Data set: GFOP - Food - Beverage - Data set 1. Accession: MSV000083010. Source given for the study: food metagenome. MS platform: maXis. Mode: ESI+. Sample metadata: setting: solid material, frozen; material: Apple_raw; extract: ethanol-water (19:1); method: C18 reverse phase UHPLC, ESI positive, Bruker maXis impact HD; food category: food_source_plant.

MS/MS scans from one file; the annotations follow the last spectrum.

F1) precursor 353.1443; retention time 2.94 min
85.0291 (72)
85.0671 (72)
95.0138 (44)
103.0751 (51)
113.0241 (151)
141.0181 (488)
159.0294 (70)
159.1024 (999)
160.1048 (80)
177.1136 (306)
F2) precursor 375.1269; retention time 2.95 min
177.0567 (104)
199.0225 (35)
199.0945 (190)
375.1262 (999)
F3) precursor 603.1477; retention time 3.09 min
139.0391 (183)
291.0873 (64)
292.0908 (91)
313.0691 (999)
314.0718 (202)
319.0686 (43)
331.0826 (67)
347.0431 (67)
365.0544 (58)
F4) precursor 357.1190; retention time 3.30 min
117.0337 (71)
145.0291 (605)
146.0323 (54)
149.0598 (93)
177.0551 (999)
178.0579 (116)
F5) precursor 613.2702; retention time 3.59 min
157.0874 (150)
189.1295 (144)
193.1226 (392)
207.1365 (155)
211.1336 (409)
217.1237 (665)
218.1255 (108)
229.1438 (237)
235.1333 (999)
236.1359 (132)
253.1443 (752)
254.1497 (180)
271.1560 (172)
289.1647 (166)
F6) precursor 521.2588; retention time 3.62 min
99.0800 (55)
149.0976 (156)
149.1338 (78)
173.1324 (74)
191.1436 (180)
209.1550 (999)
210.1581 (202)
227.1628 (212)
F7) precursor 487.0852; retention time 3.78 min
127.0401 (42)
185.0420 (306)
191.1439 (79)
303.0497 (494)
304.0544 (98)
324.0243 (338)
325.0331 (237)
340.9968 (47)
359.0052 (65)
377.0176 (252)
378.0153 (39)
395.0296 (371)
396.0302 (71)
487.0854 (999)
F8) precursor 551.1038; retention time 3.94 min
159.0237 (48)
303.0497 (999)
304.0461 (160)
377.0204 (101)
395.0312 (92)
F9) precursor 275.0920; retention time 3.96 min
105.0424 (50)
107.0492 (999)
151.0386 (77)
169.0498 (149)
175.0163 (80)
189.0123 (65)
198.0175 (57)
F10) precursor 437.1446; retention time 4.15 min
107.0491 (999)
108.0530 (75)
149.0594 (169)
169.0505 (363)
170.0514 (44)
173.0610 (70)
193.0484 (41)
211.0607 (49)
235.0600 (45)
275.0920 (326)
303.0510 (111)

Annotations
F1 (353.1443): Ion C14H25O10+, likely [M+H]+ of C14H24O10; structure open.
Annotated peaks: m/z 85.0291 C4H5O2+; m/z 95.0138 C5H3O2+; m/z 103.0751 C5H11O2+; m/z 113.0241 C5H5O3+; m/z 141.0181 C6H5O4+; m/z 159.0294 C6H7O5+; m/z 159.1024 C8H15O3+; m/z 177.1136 C8H17O4+
F2 (375.1269): Composition C14H24NaO10+; not identified further.
Annotated peaks: m/z 199.0225 C6H8NaO6+; m/z 199.0945 C8H16NaO4+; m/z 375.1262 C14H24NaO10+ (precursor)
Candidates for C14H24O10 [M+Na]+, with the chance of each: O=C(COCCCCCCO)OC1OC(C(=O)O)C(O)C(O)C1O (in silico): 0.05; COC1OC(CO)CC(OC2OC(C(=O)O)C(O)C(O)C2O)C1C: 0.05; something else: 0.90
F3 (603.1477): Composition C30H28NaO12+; not identified further.
Annotated peaks: m/z 139.0391 C7H7O3+; m/z 291.0873 C15H15O6+; m/z 313.0691 C15H14NaO6+; m/z 331.0826 C17H15O7+
F4 (357.1190): Ion C16H21O9+, likely [M+H]+ of C16H20O9; structure open.
Annotated peaks: m/z 117.0337 C8H5O+; m/z 145.0291 C9H5O2+; m/z 149.0598 C9H9O2+; m/z 177.0551 C10H9O3+
Candidates for C16H20O9 [M+H]+, with the chance of each: Feruloyl Hexoside, COc1cc(C=CC(=O)OC2OC(CO)C(O)C(O)C2O)ccc1O: 0.20; HY-N2723, COc1cc(C=CC(=O)OCC2OC(O)C(O)C(O)C2O)ccc1O: 0.08; something else: 0.72
F5 (613.2702): Composition C26H45O16+; not identified further.
Annotated peaks: m/z 193.1226 C12H17O2+; m/z 211.1336 C12H19O3+; m/z 217.1237 C14H17O2+; m/z 229.1438 C12H21O4+; m/z 235.1333 C14H19O3+; m/z 253.1443 C14H21O4+; m/z 271.1560 C14H23O5+; m/z 289.1647 C14H25O6+
F6 (521.2588): Composition C24H41O12+; not identified further.
Annotated peaks: m/z 99.0800 C6H11O+; m/z 149.1338 C11H17+; m/z 173.1324 C13H17+; m/z 191.1436 C13H19O+; m/z 209.1550 C13H21O2+
F7 (487.0852): Hyperoside, O=c1c(OC2OC(CO)C(O)C(O)C2O)c(-c2ccc(O)c(O)c2)oc2cc(O)cc(O)c12 or a close isomer (C21H20O12, [M+Na]+).
Annotated peaks: m/z 127.0401 C6H7O3+; m/z 185.0420 C6H10NaO5+; m/z 324.0243 C15H9NaO7+•; m/z 325.0331 C15H10NaO7+; m/z 487.0854 C21H20NaO12+ (precursor)
Candidates for C21H20O12 [M+Na]+, with the chance of each: Hyperoside, O=c1c(OC2OC(CO)C(O)C(O)C2O)c(-c2ccc(O)c(O)c2)oc2cc(O)cc(O)c12: 0.40; Spiraeoside, O=c1c(O)c(-c2ccc(OC3OC(CO)C(O)C(O)C3O)c(O)c2)oc2cc(O)cc(O)c12: 0.04; something else: 0.56
F8 (551.1038): Composition C24H23O15+; not identified further.
Annotated peaks: m/z 303.0497 C15H11O7+
Candidates, with the chance of each: Quercetin 3-O-malonylglucoside, O=C(O)CC(=O)OCC1OC(Oc2c(-c3ccc(O)c(O)c3)oc3cc(O)cc(O)c3c2=O)C(O)C(O)C1O as [M+H]+: 0.07; delphinidin 3-O-(6''-O-malonyl)-glucoside, O=C(O)CC(=O)OCC1OC(Oc2cc3c(O)cc(O)cc3[o+]c2-c2cc(O)c(O)c(O)c2)C(O)C(O)C1O as [M]+: 0.04; something else: 0.89
F9 (275.0920): C15H14O5, seen as [M+H]+; assigned to phloretin, O=C(CCc1ccc(O)cc1)c1c(O)cc(O)cc1O.
Annotated peaks: m/z 107.0492 C7H7O+ hydroxybenzyl; m/z 151.0386 C8H7O3+; m/z 169.0498 C8H9O4+ (piece *CC(=O)c1c(O)cc(O)cc1O)
Candidates for C15H14O5 [M+H]+, with the chance of each: phloretin, O=C(CCc1ccc(O)cc1)c1c(O)cc(O)cc1O: 0.92; something else: 0.08
F10 (437.1446): Phloridzin, C21H24O10, [M+H]+, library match (level 2). SMILES O=C(CCc1ccc(O)cc1)c1c(O)cc(O)cc1OC1OC(CO)C(O)C(O)C1O No standard was run, so an isomer is possible.
Annotated peaks: m/z 107.0491 C7H7O+; m/z 149.0594 C9H9O2+; m/z 169.0505 C8H9O4+; m/z 173.0610 C11H9O2+; m/z 211.0607 C10H11O5+; m/z 235.0600 C12H11O5+; m/z 275.0920 C15H15O5+
